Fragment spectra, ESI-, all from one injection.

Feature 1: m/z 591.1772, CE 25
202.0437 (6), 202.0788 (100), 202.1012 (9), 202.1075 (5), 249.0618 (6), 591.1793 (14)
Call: Formula only (level 4): C24H26F2N8O8, [M-H]-. RT 182 s.

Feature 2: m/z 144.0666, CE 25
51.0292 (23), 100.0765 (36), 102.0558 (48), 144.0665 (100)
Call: Likely formula C6H11NO3 ([M-H]-, ion C6H10NO3-). RT 422 s.
Possible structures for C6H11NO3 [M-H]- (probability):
- 4-acetamidobutanoate, CC(=O)NCCCC(=O)O (48%)
- 2-acetamidobutanoic acid, CCC(NC(C)=O)C(=O)O (15%)
- not listed (37%)
Peak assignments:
- 100.0765: C5H10NO-
- 102.0558: C4H8NO2-
- 144.0665: C6H10NO3- precursor

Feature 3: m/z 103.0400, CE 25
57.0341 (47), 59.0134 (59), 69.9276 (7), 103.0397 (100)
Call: The ion is C4H7O3-. RT 397 s.
Peak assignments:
- 57.0341: C3H5O-
- 59.0134: C2H3O2-
- 103.0397: C4H7O3- precursor

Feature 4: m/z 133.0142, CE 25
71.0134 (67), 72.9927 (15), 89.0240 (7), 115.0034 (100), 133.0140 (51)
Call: The ion is C4H5O5-. Likely class: Hydroxy acids and derivatives. RT 184 s.
Peak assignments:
- 71.0134: C3H3O2-
- 72.9927: C2HO3-
- 89.0240: C3H5O3-
- 115.0034: C4H3O4-
- 133.0140: C4H5O5- precursor

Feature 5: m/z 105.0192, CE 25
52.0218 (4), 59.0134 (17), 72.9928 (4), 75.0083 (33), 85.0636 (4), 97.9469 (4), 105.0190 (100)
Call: The ion is C3H5O4-. RT 163 s.
Peak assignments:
- 59.0134: C2H3O2-
- 72.9928: C2HO3-
- 75.0083: C2H3O3-
- 105.0190: C3H5O4- precursor

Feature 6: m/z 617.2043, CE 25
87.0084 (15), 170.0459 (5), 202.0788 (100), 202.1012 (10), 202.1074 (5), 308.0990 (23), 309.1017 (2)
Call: The ion is C22H37N2O18-. Likely class: Organooxygen compounds. RT 181 s.
Peak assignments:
- 87.0084: C3H3O3-
- 170.0459: C7H8NO4-

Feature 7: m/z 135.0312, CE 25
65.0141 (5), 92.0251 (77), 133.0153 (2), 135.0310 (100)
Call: Likely formula C5H4N4O ([M-H]-, ion C5H3N4O-). Likely class: Imidazopyrimidines. RT 231 s.
Possible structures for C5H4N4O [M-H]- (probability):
- Hypoxanthine, Oc1ncnc2nc[nH]c12 (26%)
- Allopurinol, Oc1ncnc2n[nH]cc12 (16%)
- 2-Hydroxypurine, O=c1ncc2[nH]cnc2[nH]1 (5%)
- not listed (53%)
Peak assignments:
- 65.0141: C3HN2-
- 92.0251: C4H2N3-
- 135.0310: C5H3N4O- precursor

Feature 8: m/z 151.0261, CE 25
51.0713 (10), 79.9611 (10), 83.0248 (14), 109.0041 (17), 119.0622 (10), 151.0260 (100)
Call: The ion is C5H3N4O2-. RT 237 s.
Peak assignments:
- 83.0248: C3H3N2O-
- 109.0041: C4HN2O2-
- 151.0260: C5H3N4O2- precursor

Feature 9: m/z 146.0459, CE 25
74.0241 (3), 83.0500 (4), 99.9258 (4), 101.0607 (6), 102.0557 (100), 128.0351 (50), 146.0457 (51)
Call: C5H8NO4- fits the precursor and fragments; [M-H]- of C5H9NO4. Structure not assigned. RT 225 s.
Peak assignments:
- 102.0557: C4H8NO2-
- 128.0351: C5H6NO3-
- 146.0457: C5H8NO4- precursor

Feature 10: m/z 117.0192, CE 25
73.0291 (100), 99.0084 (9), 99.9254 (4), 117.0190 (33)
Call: Likely formula C4H6O4 ([M-H]-, ion C4H5O4-). RT 295 s.
Possible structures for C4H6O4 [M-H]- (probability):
- Succinic acid, O=C(O)CCC(=O)O (37%)
- not listed (63%)
Peak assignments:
- 73.0291: C3H5O2-
- 99.0084: C4H3O3-
- 117.0190: C4H5O4- precursor

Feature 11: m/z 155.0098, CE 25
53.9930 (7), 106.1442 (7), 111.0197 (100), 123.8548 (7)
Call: Likely formula C5H4N2O4 ([M-H]-, ion C5H3N2O4-). RT 264 s.
Possible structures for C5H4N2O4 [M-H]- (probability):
- Orotic acid, O=C(O)c1cc(O)nc(O)n1 (36%)
- 1H-pyrazole-3,5-dicarboxylic acid, O=C(O)c1cc(C(=O)O)[nH]n1 (4%)
- not listed (60%)
Peak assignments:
- 111.0197: C4H3N2O2-

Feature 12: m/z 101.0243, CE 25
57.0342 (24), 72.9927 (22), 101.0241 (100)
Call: Likely formula C4H6O3 ([M-H]-, ion C4H5O3-). RT 277 s.
Possible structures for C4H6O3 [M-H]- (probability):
- Acetoacetic acid, CC(=O)CC(=O)O (11%)
- Succinic acid semialdehyde, O=CCCC(=O)O (7%)
- 2-hydroxy-2-butenoic acid, CC=C(O)C(=O)O (5%)
- Ethyl glyoxylate, CCOC(=O)C=O (3%)
- not listed (74%)
Peak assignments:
- 57.0342: C3H5O-
- 72.9927: C2HO3-
- 101.0241: C4H5O3- precursor

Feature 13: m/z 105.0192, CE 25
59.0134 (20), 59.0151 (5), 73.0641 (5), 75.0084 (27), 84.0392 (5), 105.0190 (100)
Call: The ion is C3H5O4-. RT 187 s.
Peak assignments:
- 59.0134: C2H3O2-
- 75.0084: C2H3O3-
- 105.0190: C3H5O4- precursor

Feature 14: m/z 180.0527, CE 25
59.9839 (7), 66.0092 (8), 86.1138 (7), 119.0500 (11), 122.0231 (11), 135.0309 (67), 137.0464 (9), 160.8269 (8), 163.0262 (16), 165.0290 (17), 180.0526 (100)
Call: Likely formula C6H7N5O2 ([M-H]-, ion C6H6N5O2-). RT 511 s.
Possible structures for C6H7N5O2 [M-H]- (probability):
- 2-imino-7-methyl-3H-purine-6,8-diol, Cn1c(=O)[nH]c2[nH]c(N)nc(=O)c21 (11%)
- 2-amino-9-methyl-1,7-dihydropurine-6,8-dione, Cn1c(=O)[nH]c2c(=O)[nH]c(N)nc21 (11%)
- 2-amino-3-methyl-7,9-dihydropurine-6,8-dione, Cn1c(N)nc(=O)c2[nH]c(=O)[nH]c21 (8%)
- Cn1c(=O)[nH]c2c(N)[nH]c(=O)nc21 (8%)
- 2-amino-4a,5,7,8-tetrahydropteridine-4,6-dione, NC1=NC(=O)C2NC(=O)CNC2=N1 (4%)
- not listed (58%)
Peak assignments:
- 122.0231: C4H2N4O-•
- 135.0309: C5H3N4O-
- 137.0464: C5H5N4O-
- 165.0290: C5H3N5O2-•
- 180.0526: C6H6N5O2- precursor

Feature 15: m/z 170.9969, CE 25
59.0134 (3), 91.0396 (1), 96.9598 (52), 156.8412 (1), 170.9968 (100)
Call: The ion is C3H7O6S-. RT 207 s.
Peak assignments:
- 59.0134: C2H3O2-
- 96.9598: HO4S-
- 170.9968: C3H7O6S- precursor

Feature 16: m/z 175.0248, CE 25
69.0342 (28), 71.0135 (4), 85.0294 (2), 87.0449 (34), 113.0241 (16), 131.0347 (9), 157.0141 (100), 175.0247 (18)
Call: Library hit: Tricarballylic acid; C6H8O6; [M-H]-; O=C(O)CC(CC(=O)O)C(=O)O. Belongs to Organic acids and derivatives > Carboxylic acids and derivatives. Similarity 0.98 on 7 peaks. RT 313 s.
Peak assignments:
- 69.0342: C4H5O-
- 71.0135: C3H3O2-
- 85.0294: C4H5O2-
- 87.0449: C4H7O2-
- 113.0241: C5H5O3-
- 131.0347: C5H7O4-
- 157.0141: C6H5O5-
- 175.0247: C6H7O6- precursor

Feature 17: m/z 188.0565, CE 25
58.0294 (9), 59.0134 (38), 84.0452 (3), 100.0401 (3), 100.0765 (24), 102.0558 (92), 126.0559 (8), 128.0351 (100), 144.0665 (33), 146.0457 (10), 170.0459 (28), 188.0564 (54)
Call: N-acetyl-dl-glutamic acid, C7H11NO5, [M-H]-, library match (level 2). SMILES C(C)(O)=NC(CCC(=O)O)C(=O)O. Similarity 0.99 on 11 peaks. RT 282 s.
Peak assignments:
- 58.0294: C2H4NO-
- 59.0134: C2H3O2- acetate or sugar cross-ring ion
- 84.0452: C4H6NO-
- 100.0401: C4H6NO2-
- 100.0765: C5H10NO-
- 102.0558: C4H8NO2-
- 126.0559: C6H8NO2-
- 128.0351: C5H6NO3- from *CC(N=C(C)O)C(=O)O
- 144.0665: C6H10NO3-
- 146.0457: C5H8NO4-
- 170.0459: C7H8NO4-
- 188.0564: C7H10NO5- precursor

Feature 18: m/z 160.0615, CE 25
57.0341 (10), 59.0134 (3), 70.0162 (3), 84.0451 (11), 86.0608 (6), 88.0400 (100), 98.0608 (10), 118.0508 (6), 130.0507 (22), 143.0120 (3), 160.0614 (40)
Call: Likely formula C6H11NO4 ([M-H]-, ion C6H10NO4-). Likely class: Carboxylic acids and derivatives. RT 247 s.
Possible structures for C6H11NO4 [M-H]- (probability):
- 2-acetamido-3-hydroxy-2-methylpropanoic acid, CC(=O)NC(C)(CO)C(=O)O (25%)
- 2-[acetyl(methyl)amino]-3-hydroxypropanoic acid, CC(=O)N(C)C(CO)C(=O)O (5%)
- not listed (70%)
Peak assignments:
- 57.0341: C3H5O-
- 84.0451: C4H6NO-
- 86.0608: C4H8NO-
- 88.0400: C3H6NO2-
- 98.0608: C5H8NO-
- 118.0508: C4H8NO3-
- 130.0507: C5H8NO3-
- 160.0614: C6H10NO4- precursor

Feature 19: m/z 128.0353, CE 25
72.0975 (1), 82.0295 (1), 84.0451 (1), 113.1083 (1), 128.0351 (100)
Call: The ion is C5H6NO3-. RT 255 s.
Peak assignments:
- 82.0295: C4H4NO-
- 84.0451: C4H6NO-
- 128.0351: C5H6NO3- precursor

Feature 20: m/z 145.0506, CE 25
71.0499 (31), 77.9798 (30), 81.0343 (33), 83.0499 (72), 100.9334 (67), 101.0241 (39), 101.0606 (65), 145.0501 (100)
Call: The ion is C6H9O4-. Likely class: Fatty Acyls. RT 406 s.
Peak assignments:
- 71.0499: C4H7O-
- 81.0343: C5H5O-
- 83.0499: C5H7O-
- 101.0241: C4H5O3-
- 101.0606: C5H9O2-
- 145.0501: C6H9O4- precursor

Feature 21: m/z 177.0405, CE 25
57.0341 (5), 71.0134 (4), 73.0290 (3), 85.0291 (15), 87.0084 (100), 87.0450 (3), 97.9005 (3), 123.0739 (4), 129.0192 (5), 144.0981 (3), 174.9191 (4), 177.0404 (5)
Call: Tentative: 2-keto-3-deoxy-d-gluconic acid (C6H10O6, [M-H]-), O=C(O)C(=O)CC(O)C(O)CO, or a close isomer. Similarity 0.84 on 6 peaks. RT 173 s.
Peak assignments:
- 57.0341: C3H5O-
- 71.0134: C3H3O2-
- 73.0290: C3H5O2-
- 85.0291: C4H5O2-
- 87.0084: C3H3O3-
- 129.0192: C5H5O4-
- 177.0404: C6H9O6- precursor

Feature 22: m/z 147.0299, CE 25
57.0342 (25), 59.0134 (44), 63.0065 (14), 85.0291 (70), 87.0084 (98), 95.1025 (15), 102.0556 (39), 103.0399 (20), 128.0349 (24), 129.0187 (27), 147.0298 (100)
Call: The ion is C5H7O5-. RT 323 s.
Peak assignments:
- 57.0342: C3H5O-
- 59.0134: C2H3O2-
- 85.0291: C4H5O2-
- 87.0084: C3H3O3-
- 103.0399: C4H7O3-
- 129.0187: C5H5O4-
- 147.0298: C5H7O5- precursor

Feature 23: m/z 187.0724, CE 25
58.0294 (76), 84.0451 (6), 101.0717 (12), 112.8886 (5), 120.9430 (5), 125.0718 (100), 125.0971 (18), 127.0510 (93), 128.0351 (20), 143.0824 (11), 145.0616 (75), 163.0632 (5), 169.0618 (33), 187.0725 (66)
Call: Aceglutamide, C7H12N2O4, [M-H]-, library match (level 2). SMILES CC(=O)NC(CCC(N)=O)C(=O)O. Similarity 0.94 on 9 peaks. RT 218 s.
Peak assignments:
- 58.0294: C2H4NO-
- 84.0451: C4H6NO-
- 101.0717: C4H9N2O-
- 125.0718: C6H9N2O-
- 127.0510: C5H7N2O2-
- 128.0351: C5H6NO3-
- 143.0824: C6H11N2O2-
- 145.0616: C5H9N2O3-
- 169.0618: C7H9N2O3-
- 187.0725: C7H11N2O4- precursor

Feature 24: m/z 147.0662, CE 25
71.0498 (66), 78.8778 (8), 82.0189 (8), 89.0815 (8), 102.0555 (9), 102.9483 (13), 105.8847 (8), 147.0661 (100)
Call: Likely formula C6H12O4 ([M-H]-, ion C6H11O4-). RT 495 s.
Possible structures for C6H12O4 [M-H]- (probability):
- Pantoic acid, CC(C)(CO)C(O)C(=O)O (44%)
- 2,3-Dihydroxy-3-methylpentanoic acid, CCC(C)(O)C(O)C(=O)O (9%)
- not listed (47%)
Peak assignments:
- 71.0498: C4H7O-
- 147.0661: C6H11O4- precursor

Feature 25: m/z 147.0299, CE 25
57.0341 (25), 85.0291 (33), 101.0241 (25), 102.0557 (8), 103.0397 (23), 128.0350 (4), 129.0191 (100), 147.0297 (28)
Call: 2-Hydroxyglutaric acid, C5H8O5, [M-H]-, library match (level 2). SMILES O=C(O)CCC(O)C(=O)O The isomer 3-Hydroxyglutaric acid (O=C(O)CC(O)CC(=O)O) fits about as well. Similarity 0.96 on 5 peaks. RT 228 s.
Peak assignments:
- 57.0341: C3H5O-
- 85.0291: C4H5O2-
- 101.0241: C4H5O3-
- 103.0397: C4H7O3-
- 129.0191: C5H5O4-
- 147.0297: C5H7O5- precursor

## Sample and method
Species: Homo sapiens
MS platform: Thermo Fisher Scientific Orbitrap Fusion
Preparation in this study: Milk and stool extracted with ice-cold methanol (stool in methanol:water 1:1, bead-beaten), diluted 1:10; reversed-phase Luna C18 LC, Orbitrap Fusion, positive and negative mode, 120,000 resolution.
Clinical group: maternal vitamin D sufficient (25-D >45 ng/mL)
Extract: methanol
Material: infant stool
Sample: sample source: Infant Stool MS Ionization; chromatography: Reversed phase; Phenomenex Luna C18 (100 mm x 1 mm, 3-micron, 100 angstrom Pore)
Dataset: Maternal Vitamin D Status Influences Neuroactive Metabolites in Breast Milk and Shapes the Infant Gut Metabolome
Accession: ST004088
